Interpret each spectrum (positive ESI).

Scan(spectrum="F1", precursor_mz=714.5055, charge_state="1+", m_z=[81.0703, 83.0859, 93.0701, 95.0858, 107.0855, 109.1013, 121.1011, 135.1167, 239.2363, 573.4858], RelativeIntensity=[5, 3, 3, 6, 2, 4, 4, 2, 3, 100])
Lipid: PE 34:3 (C39H72NO8P, [M+H]+). Retention 500 s. Energy setting: 25.
Peaks: 95.0858 C7H11+; 81.0703 C6H9+

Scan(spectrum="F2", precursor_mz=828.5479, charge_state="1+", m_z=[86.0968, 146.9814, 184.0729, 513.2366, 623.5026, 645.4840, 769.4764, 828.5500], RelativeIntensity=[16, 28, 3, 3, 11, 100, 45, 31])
Ion C46H80NNaO8P+, likely [M+Na]+ of C46H80NO8P; structure open. Estimated probability 0.97. Retention 500 s. Energy setting: 25.
Peaks: 828.5500 C46H80NNaO8P+ precursor; 769.4764 C43H71NaO8P+ (C3H9N lost); 146.9814 C2H5NaO4P+; 86.0968 C5H12N+

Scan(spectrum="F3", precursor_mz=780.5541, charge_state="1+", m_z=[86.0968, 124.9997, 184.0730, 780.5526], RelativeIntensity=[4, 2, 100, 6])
Ion C44H79NO8P+, likely [M+H]+ of C44H78NO8P; structure open. Estimated probability 1.00. Retention 501 s. Energy setting: 25.
Peaks: 780.5526 C44H79NO8P+ precursor; 184.0730 C5H15NO4P+; 86.0968 C5H12N+

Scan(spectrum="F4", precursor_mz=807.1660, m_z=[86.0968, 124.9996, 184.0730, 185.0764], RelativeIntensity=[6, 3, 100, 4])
No confident match or formula. Retention 501 s. Energy setting: 25.

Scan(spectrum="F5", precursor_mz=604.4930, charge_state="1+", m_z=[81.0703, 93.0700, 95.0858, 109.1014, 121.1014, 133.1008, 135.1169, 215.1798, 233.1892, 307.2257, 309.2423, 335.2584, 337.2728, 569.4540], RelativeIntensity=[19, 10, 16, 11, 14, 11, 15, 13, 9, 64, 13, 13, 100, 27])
diacylglycerol; DG 16:3_18:2; C37H62O5; [M+NH4]+. Chain lengths come from the fragments; sn-positions and double-bond positions are open. Retention 502 s. Energy setting: 25.
Peaks: 337.2728 C21H37O3+; 335.2584 C21H35O3+; 309.2423 C19H33O3+; 215.1798 C16H23+; 135.1169 C10H15+; 133.1008 C10H13+; 121.1014 C9H13+; 109.1014 C8H13+; 95.0858 C7H11+; 93.0700 C7H9+; 81.0703 C6H9+

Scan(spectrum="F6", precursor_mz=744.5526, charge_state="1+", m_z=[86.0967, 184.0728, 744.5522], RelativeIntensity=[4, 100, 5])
Ion C41H79NO8P+, likely [M+H]+ of C41H78NO8P; structure open. Estimated probability 1.00. Retention 503 s. Energy setting: 25.
Peaks: 744.5522 C41H79NO8P+ precursor; 184.0728 C5H15NO4P+

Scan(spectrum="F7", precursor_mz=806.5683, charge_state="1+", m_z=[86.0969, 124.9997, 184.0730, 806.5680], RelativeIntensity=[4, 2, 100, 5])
Lipid PC 38:6 (C46H80NO8P, [M+H]+); chains and positions are not fixed. Estimated probability 0.97. Retention 504 s. Energy setting: 25.
Peaks: 806.5680 C46H81NO8P+ precursor; 184.0730 C5H15NO4P+; 86.0969 C5H12N+

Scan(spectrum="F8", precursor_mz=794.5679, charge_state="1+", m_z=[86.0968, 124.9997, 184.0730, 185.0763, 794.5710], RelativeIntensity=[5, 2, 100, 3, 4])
The ion is C45H81NO8P+. Estimated probability 1.00. Retention 504 s. Energy setting: 25.
Peaks: 794.5710 C45H81NO8P+ precursor; 184.0730 C5H15NO4P+; 86.0968 C5H12N+

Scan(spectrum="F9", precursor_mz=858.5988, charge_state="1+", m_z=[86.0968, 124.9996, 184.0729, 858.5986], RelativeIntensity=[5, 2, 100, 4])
Ion C50H85NO8P+, likely [M+H]+ of C50H84NO8P; structure open. Class: Glycerophospholipids. Estimated probability 0.99. Retention 507 s. Energy setting: 25.
Peaks: 858.5986 C50H85NO8P+ precursor; 184.0729 C5H15NO4P+; 86.0968 C5H12N+

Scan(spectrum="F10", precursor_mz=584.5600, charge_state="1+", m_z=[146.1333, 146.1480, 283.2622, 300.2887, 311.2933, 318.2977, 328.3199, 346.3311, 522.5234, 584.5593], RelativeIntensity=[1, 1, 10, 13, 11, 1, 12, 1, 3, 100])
Unknown. Retention 507 s. Energy setting: 25.

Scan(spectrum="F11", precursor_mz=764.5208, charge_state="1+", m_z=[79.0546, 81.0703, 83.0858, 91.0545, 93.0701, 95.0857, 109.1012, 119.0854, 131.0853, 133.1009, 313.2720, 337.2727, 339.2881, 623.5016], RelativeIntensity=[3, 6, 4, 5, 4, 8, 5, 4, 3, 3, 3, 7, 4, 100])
PE 38:6, C43H74NO8P, [M+H]+; phosphatidylethanolamine by its class-specific fragments. Retention 507 s. Energy setting: 25.
Peaks: 109.1012 C8H13+; 95.0857 C7H11+; 93.0701 C7H9+; 91.0545 C7H7+; 81.0703 C6H9+

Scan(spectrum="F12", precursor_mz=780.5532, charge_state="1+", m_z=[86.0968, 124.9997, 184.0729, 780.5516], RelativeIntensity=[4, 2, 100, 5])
Ion C44H79NO8P+, likely [M+H]+ of C44H78NO8P; structure open. Class: Glycerophospholipids. Estimated probability 1.00. Retention 508 s. Energy setting: 25.
Peaks: 780.5516 C44H79NO8P+ precursor; 184.0729 C5H15NO4P+; 86.0968 C5H12N+

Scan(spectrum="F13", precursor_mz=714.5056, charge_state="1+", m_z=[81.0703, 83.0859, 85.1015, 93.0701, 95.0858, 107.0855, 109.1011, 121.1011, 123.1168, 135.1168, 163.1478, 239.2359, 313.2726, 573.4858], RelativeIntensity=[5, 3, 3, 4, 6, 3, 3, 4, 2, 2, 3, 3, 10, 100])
Level 3: PE 34:3 | C39H72NO8P | [M+H]+. Retention 508 s. Energy setting: 25.
Peaks: 95.0858 C7H11+; 93.0701 C7H9+; 81.0703 C6H9+

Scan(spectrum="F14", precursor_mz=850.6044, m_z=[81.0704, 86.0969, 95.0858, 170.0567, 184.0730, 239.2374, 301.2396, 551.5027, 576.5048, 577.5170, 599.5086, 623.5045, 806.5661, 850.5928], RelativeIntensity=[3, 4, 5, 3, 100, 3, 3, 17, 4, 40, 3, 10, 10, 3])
Not annotated. Retention 508 s. Energy setting: 25.

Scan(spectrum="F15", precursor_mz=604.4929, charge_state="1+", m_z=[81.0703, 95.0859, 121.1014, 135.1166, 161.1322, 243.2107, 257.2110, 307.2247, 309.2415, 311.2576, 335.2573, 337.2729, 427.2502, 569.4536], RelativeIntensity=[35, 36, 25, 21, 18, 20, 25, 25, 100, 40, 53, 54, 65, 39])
diacylglycerol; DG 34:5; C37H62O5; [M+NH4]+. Retention 509 s. Energy setting: 25.
Peaks: 337.2729 C21H37O3+; 335.2573 C21H35O3+; 311.2576 C19H35O3+; 309.2415 C19H33O3+; 257.2110 C15H29O3+; 243.2107 C18H27+; 161.1322 C12H17+; 135.1166 C10H15+; 121.1014 C9H13+; 95.0859 C7H11+; 81.0703 C6H9+

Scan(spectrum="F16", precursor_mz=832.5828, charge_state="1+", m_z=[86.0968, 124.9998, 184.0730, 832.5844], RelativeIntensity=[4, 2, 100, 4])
Ion C48H83NO8P+, likely [M+H]+ of C48H82NO8P; structure open. Estimated probability 0.99. Retention 510 s. Energy setting: 25.
Peaks: 832.5844 C48H83NO8P+ precursor; 184.0730 C5H15NO4P+; 86.0968 C5H12N+

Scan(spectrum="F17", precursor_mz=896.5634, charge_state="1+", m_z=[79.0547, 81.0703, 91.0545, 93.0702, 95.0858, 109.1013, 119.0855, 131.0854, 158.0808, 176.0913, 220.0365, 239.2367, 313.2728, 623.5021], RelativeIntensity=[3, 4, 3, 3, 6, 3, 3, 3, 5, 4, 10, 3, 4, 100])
Unknown. Retention 510 s. Energy setting: 25.

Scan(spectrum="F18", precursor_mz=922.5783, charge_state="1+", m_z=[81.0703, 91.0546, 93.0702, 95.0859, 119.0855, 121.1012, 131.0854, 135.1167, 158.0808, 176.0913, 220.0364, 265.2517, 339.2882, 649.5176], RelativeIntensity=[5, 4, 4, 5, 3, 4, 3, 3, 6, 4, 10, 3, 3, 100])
Unknown. Retention 510 s. Energy setting: 25.

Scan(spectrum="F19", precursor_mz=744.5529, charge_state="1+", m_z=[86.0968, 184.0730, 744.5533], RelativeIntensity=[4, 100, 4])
Ion C41H79NO8P+, likely [M+H]+ of C41H78NO8P; structure open. Class: Glycerophospholipids. Estimated probability 1.00. Retention 511 s. Energy setting: 25.
Peaks: 744.5533 C41H79NO8P+ precursor; 184.0730 C5H15NO4P+; 86.0968 C5H12N+

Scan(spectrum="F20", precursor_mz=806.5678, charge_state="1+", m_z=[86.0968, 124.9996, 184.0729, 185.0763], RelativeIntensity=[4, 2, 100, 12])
Lipid PC 38:6 (C46H80NO8P, [M+H]+); chains and positions are not fixed. Estimated probability 0.95. Retention 511 s. Energy setting: 25.
Peaks: 184.0729 C5H15NO4P+; 86.0968 C5H12N+

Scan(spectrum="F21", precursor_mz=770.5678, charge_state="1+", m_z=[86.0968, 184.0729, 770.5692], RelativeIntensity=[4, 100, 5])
The ion is C43H81NO8P+. Estimated probability 0.99. Retention 512 s. Energy setting: 25.
Peaks: 770.5692 C43H81NO8P+ precursor; 184.0729 C5H15NO4P+; 86.0968 C5H12N+

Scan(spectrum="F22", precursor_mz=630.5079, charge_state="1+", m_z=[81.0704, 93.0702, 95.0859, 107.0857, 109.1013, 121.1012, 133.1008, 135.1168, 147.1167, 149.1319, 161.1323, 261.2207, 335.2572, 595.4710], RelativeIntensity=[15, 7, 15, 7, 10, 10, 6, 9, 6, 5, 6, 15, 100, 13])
DG 18:3_18:3, C39H64O5, [M+NH4]+; diacylglycerol by its class-specific fragments. Chain lengths come from the fragments; sn-positions and double-bond positions are open. Retention 512 s. Energy setting: 25.
Peaks: 595.4710 C39H63O4+ (H2O + NH3 lost); 335.2572 C21H35O3+; 261.2207 C18H29O+; 161.1323 C12H17+; 149.1319 C11H17+; 147.1167 C11H15+; 135.1168 C10H15+; 133.1008 C10H13+; 121.1012 C9H13+; 109.1013 C8H13+; 107.0857 C8H11+; 95.0859 C7H11+; 93.0702 C7H9+; 81.0704 C6H9+

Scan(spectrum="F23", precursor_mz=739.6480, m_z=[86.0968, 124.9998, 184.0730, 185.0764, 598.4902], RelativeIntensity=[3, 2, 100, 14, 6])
No confident match or formula. Retention 513 s. Energy setting: 25.

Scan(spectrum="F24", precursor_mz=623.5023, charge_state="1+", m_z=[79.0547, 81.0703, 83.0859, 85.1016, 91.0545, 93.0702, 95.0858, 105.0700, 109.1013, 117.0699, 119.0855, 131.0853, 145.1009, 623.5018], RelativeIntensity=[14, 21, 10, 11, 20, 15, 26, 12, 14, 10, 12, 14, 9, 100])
Ion C41H67O4+, likely [M+H-H2O]+ of C41H68O5; structure open. Estimated probability 0.95. Retention 513 s. Energy setting: 25.
Peaks: 623.5018 C41H67O4+ precursor; 145.1009 C11H13+; 131.0853 C10H11+; 119.0855 C9H11+; 117.0699 C9H9+; 109.1013 C8H13+; 105.0700 C8H9+; 95.0858 C7H11+; 93.0702 C7H9+; 91.0545 C7H7+; 85.1016 C6H13+; 83.0859 C6H11+; 81.0703 C6H9+; 79.0547 C6H7+

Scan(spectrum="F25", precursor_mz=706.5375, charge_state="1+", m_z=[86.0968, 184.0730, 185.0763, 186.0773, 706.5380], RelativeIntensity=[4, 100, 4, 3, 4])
Level 3: PC 30:0 | C38H76NO8P | [M+H]+. Retention 514 s. Energy setting: 25.
Peaks: 706.5380 C38H77NO8P+ precursor; 184.0730 C5H15NO4P+

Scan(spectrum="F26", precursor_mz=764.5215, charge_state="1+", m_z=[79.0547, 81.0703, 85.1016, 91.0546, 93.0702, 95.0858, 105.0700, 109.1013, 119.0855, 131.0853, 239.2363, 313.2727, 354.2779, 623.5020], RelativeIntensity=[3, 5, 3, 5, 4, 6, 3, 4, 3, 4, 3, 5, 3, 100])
Lipid: PE 38:6 (C43H74NO8P, [M+H]+). Only the total of carbons and double bonds is known. Retention 514 s. Energy setting: 25.
Peaks: 95.0858 C7H11+; 91.0546 C7H7+; 81.0703 C6H9+

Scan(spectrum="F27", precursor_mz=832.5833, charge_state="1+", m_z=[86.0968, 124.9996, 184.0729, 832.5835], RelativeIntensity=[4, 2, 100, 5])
Ion C48H83NO8P+, likely [M+H]+ of C48H82NO8P; structure open. Class: Glycerophospholipids. Estimated probability 0.99. Retention 516 s. Energy setting: 25.
Peaks: 832.5835 C48H83NO8P+ precursor; 184.0729 C5H15NO4P+; 86.0968 C5H12N+

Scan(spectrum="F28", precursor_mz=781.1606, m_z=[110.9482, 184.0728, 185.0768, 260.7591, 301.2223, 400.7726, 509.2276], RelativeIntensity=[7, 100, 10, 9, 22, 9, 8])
No confident match or formula. Retention 517 s. Energy setting: 25.

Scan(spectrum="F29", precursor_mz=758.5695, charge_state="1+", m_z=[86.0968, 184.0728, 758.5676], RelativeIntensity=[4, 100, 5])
Lipid PC 34:2 (C42H80NO8P, [M+H]+); chains and positions are not fixed. Estimated probability 0.99. Retention 517 s. Energy setting: 25.
Peaks: 758.5676 C42H81NO8P+ precursor; 184.0728 C5H15NO4P+

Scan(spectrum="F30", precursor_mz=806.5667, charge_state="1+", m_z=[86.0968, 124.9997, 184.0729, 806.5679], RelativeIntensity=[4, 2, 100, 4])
Lipid PC 38:6 (C46H80NO8P, [M+H]+); chains and positions are not fixed. Estimated probability 0.97. Retention 517 s. Energy setting: 25.
Peaks: 806.5679 C46H81NO8P+ precursor; 184.0729 C5H15NO4P+; 86.0968 C5H12N+

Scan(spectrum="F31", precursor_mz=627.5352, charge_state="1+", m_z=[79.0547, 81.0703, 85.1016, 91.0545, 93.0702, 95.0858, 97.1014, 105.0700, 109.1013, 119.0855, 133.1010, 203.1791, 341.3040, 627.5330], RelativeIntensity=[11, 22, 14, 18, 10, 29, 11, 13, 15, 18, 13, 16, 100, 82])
Ion C41H71O4+, likely [M+H-H2O]+ of C41H72O5; structure open. Estimated probability 0.94. Retention 517 s. Energy setting: 25.
Peaks: 627.5330 C41H71O4+ precursor; 341.3040 C21H41O3+; 203.1791 C15H23+; 133.1010 C10H13+; 119.0855 C9H11+; 109.1013 C8H13+; 105.0700 C8H9+; 97.1014 C7H13+; 95.0858 C7H11+; 93.0702 C7H9+; 91.0545 C7H7+; 85.1016 C6H13+; 81.0703 C6H9+; 79.0547 C6H7+

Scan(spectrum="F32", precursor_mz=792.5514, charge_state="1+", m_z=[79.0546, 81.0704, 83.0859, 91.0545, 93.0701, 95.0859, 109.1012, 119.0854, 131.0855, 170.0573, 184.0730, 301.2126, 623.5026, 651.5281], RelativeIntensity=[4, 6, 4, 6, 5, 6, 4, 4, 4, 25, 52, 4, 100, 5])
The ion is C45H79NO8P+. Estimated probability 0.99. Retention 518 s. Energy setting: 25.
Peaks: 184.0730 C5H15NO4P+; 170.0573 C4H13NO4P+; 131.0855 C10H11+; 95.0859 C7H11+; 93.0701 C7H9+; 91.0545 C7H7+; 81.0704 C6H9+

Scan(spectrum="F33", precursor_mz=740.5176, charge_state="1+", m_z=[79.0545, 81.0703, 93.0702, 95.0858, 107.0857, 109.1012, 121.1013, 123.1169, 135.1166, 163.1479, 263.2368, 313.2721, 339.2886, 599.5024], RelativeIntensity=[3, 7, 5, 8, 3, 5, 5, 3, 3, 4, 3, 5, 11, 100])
[M+H]+ of PE 36:4, C41H74NO8P (rule-based lipid annotation). Retention 518 s. Energy setting: 25.
Peaks: 599.5024 C39H67O4+ (C2H8NO4P lost); 339.2886 C21H39O3+; 121.1013 C9H13+; 109.1012 C8H13+; 95.0858 C7H11+; 93.0702 C7H9+; 81.0703 C6H9+

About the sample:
Organism: Mus musculus
Mass spectrometer: Thermo Q Exactive Plus Orbitrap
Genotype: wild type
Method: positive mode, reversed phase C18
Material: liver
Treatment: 24 h fasting, no NAC
Sample: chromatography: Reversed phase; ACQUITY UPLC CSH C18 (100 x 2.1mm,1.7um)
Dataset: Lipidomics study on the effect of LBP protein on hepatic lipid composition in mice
